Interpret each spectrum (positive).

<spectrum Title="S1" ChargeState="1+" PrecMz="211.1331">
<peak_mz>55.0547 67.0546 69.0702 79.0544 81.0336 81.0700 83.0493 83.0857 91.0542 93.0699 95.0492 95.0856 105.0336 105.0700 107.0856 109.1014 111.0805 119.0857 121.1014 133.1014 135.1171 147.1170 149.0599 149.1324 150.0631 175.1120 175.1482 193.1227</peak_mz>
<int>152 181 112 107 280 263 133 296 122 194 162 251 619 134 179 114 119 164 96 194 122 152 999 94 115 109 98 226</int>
<label>"C4H7+ (loss of C8H12O3)" "C5H7+ (loss of C7H12O3)" "C5H9+ (loss of C7H10O3)" "C6H7+ (loss of C6H12O3)" "C5H5O+ (loss of C7H14O2)" "C6H9+ (loss of C6H10O3)" "C5H7O+ (loss of C7H12O2)" "C6H11+ (loss of C6H8O3)" "C7H7+ (loss of C5H12O3)" "C7H9+ (loss of C5H10O3)" "C6H7O+ (loss of C6H12O2)" "C7H11+ (loss of C5H8O3)" "C7H5O+ (loss of C5H14O2)" "C8H9+ (loss of C4H10O3)" "C8H11+ (loss of C4H8O3)" "C8H13+ (loss of C4H6O3)" "C7H11O+ (loss of C5H8O2)" "C9H11+ (loss of C3H8O3)" "C9H13+ (loss of C3H6O3)" "C10H13+ (loss of C2H6O3)" "C10H15+ (loss of C2H4O3)" "C11H15+ (loss of CH2O2 + H2O)" "C9H9O2+ (loss of C3H10O)" "C11H17+ (loss of CH2O3)" "" "C12H15O+ (loss of 2 H2O)" "" "C12H17O2+ (loss of H2O)"</label>
</spectrum>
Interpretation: The ion is C12H19O3+. Retention 4.1 min.

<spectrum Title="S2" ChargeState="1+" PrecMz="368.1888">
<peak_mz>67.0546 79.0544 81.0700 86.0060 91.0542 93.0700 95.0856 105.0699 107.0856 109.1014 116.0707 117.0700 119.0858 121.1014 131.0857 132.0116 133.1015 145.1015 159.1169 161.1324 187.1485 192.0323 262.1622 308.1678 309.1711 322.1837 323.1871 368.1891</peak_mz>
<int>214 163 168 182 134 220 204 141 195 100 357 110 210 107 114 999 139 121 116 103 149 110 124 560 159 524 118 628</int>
<label>"C5H7+" "C6H7+" "C6H9+" "C3H4NS+" "C7H7+" "C7H9+" "C7H11+" "C8H9+" "C8H11+" "C8H13+" "C5H10NO2+" "C9H9+" "C9H11+" "C9H13+" "C10H11+" "C4H6NO2S+" "C10H13+" "C11H13+" "C12H15+" "C12H17+" "C14H19+ (loss of C5H11NO4S)" "C6H10NO4S+ (loss of C13H20)" "C16H24NS+ (loss of C3H6O4)" "C17H26NO2S+ (loss of C2H4O2)" "" "C18H28NO2S+ (loss of CH2O2)" "" "C19H30NO4S+ (precursor)"</label>
</spectrum>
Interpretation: Likely formula C19H29NO4S ([M+H]+, ion C19H30NO4S+). Retention 4.0 min.

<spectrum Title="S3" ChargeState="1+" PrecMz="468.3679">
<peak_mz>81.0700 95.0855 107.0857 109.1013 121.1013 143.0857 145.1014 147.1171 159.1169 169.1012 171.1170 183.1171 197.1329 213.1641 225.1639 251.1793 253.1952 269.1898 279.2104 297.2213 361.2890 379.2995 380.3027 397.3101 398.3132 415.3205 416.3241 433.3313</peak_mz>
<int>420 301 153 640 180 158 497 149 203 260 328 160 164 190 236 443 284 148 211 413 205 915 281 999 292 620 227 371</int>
<label>"C6H9+" "C7H11+" "C8H11+" "C8H13+" "C9H13+" "C11H11+" "C11H13+" "C11H15+" "C12H15+" "C13H13+" "C13H15+" "C14H15+" "C15H17+" "C16H21+" "C17H21+" "C19H23+" "C19H25+" "" "" "" "" "C27H39O+ (loss of H11NO4)" "" "C27H41O2+ (loss of H9NO3)" "" "C27H43O3+ (loss of 2 H2O + NH3)" "" "C27H45O4+ (loss of H2O + NH3)"</label>
</spectrum>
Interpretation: Likely formula C27H46O5 ([M+NH4]+, ion C27H50NO5+). Class: Steroids and steroid derivatives. Retention 4.1 min.

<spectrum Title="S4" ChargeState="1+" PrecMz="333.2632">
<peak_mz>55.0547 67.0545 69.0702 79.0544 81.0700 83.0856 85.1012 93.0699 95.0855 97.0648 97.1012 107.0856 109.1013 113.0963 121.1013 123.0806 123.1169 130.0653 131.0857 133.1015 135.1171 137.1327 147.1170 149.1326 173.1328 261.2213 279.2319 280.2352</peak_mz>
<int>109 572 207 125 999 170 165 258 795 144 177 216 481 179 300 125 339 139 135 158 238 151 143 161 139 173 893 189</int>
<label>"C4H7+" "C5H7+" "C5H9+" "C6H7+" "C6H9+" "C6H11+" "C6H13+" "C7H9+" "C7H11+" "C6H9O+" "C7H13+" "C8H11+" "C8H13+" "C7H13O+" "C9H13+" "" "C9H15+" "" "" "C10H13+" "C10H15+ (loss of C8H22O5)" "C10H17+ (loss of C8H20O5)" "C11H15+ (loss of C7H22O5)" "C11H17+ (loss of C7H20O5)" "C13H17+ (loss of C5H20O5)" "C18H29O+ (loss of H8O4)" "C18H31O2+ (loss of 3 H2O)" ""</label>
</spectrum>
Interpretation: Level 3: related to FA 18:1;O2, with +H2O (+18.0106 Da). That gives C18H37O5+. Suggests water added: a hydrated form, or a less dehydrated ion of the same compound. The link is tentative. Retention 4.0 min.

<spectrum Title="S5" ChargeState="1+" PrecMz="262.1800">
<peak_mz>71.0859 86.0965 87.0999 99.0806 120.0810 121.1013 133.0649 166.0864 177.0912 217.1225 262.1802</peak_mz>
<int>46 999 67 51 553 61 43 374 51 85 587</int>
<label>"C5H11+ (loss of C11H13NO2)" "C5H12N+ (loss of C11H12O2)" "" "C6H11O+ (loss of C10H13NO)" "C8H10N+ (loss of C8H14O2)" "C9H13+ (loss of C7H11NO2)" "C9H9O+ (loss of C7H15NO)" "C9H12NO2+ (loss of C7H12)" "C11H13O2+ (loss of C5H11N)" "C14H17O2+ (loss of C2H7N)" "C16H24NO2+ (precursor)"</label>
</spectrum>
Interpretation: Likely formula C16H23NO2 ([M+H]+, ion C16H24NO2+). Retention 4.1 min.
Possible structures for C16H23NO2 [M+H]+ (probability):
  O=C(CCCCc1ccc(O)cc1)N1CCCCC1 (in silico), p=0.15
  5-(2-hydroxyphenyl)-1-piperidin-1-ylpentan-1-one, O=C(CCCCc1ccccc1O)N1CCCCC1, p=0.03
  something else, p=0.82

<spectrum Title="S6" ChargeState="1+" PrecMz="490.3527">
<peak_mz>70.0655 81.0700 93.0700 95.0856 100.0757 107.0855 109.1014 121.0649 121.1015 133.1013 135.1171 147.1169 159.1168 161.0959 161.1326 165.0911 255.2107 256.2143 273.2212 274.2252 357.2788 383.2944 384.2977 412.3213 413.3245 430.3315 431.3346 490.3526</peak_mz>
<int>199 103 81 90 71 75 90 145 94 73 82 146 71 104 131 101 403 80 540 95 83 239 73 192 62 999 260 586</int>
<label>"C4H8N+" "C6H9+" "C7H9+" "C7H11+" "C5H10NO+" "C8H11+" "C8H13+" "C8H9O+" "C9H13+" "C10H13+" "C10H15+" "C11H15+" "C12H15+" "C11H13O+" "C12H17+" "C10H13O2+" "C19H27+" "" "C19H29O+" "" "C24H37O2+ (loss of C5H11NO3)" "C26H39O2+ (loss of C3H9NO3)" "" "C27H42NO2+ (loss of C2H6O3)" "" "C27H44NO3+ (loss of C2H4O2)" "" "C29H48NO5+ (precursor)"</label>
</spectrum>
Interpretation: The ion is C29H48NO5+. Class: Steroids and steroid derivatives. Retention 4.0 min.

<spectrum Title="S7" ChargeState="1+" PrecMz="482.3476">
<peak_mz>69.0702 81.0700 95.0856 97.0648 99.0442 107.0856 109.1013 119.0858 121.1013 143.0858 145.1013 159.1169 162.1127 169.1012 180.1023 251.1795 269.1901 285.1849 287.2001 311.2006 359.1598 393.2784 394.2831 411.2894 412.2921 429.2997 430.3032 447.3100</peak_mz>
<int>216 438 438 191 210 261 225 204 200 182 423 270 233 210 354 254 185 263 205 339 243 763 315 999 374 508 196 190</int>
<label>"C5H9+" "C6H9+" "C7H11+" "C6H9O+" "C5H7O2+" "C8H11+" "C8H13+" "C9H11+" "C9H13+" "C11H11+" "C11H13+" "C12H15+" "C7H16NO3+" "C13H13+" "C10H14NO2+" "C19H23+" "" "" "" "" "" "C27H37O2+ (loss of H11NO4)" "" "C27H39O3+ (loss of H9NO3)" "" "C27H41O4+ (loss of 2 H2O + NH3)" "" "C27H43O5+ (loss of H2O + NH3)"</label>
</spectrum>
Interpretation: The ion is C27H48NO6+. Class: Steroids and steroid derivatives. Retention 4.1 min.

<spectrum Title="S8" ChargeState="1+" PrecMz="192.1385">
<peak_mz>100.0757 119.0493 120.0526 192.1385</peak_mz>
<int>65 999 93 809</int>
<label>"C5H10NO+ (loss of C7H8)" "C8H7O+ (loss of C4H11N)" "" "C12H18NO+ (precursor)"</label>
</spectrum>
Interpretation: Putatively DEET (C12H17NO, [M+H]+): CCN(CC)C(=O)c1cccc(C)c1. Compound class: Benzenoids > Benzene and substituted derivatives. Retention 4.0 min.

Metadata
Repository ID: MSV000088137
